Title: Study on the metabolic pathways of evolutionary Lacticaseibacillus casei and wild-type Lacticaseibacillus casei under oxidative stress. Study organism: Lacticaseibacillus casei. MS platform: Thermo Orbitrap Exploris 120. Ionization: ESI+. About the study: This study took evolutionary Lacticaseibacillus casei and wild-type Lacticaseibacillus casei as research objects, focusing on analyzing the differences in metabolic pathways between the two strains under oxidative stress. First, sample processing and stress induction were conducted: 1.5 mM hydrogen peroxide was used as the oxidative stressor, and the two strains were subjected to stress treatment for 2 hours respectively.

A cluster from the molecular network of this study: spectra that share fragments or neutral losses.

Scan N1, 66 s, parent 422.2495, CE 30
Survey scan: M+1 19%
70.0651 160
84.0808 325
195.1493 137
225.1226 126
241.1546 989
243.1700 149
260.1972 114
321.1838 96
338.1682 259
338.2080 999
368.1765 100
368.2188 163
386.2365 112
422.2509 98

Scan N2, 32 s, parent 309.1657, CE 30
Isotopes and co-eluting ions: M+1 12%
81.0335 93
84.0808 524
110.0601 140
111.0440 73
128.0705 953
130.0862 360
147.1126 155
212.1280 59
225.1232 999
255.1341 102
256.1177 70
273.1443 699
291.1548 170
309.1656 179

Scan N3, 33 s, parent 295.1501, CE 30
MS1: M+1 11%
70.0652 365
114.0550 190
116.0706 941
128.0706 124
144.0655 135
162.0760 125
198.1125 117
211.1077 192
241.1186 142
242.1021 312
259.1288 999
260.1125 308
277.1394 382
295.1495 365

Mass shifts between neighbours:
N2 vs N3: delta m/z 14.0156, +CH2
N1 vs N2: delta m/z 113.0839, +C6H11NO

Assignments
N2: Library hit: fructosyl-lysine; C12H24N2O7; [M+H]+; OCC(O)C(O)C(O)C(=O)CNCCCCC(N)C(=O)O. Class: Organic acids and derivatives > Carboxylic acids and derivatives.
N3: C11H23N2O7+; most likely C11H22N2O7 as [M+H]+. No structure assigned. Likely class: Carboxylic acids and derivatives.
N1: analog of N2 with +C6H11NO: C18H35N3O8 as [M+H]+ (level 3). Reads as a leucine or isoleucine residue added.
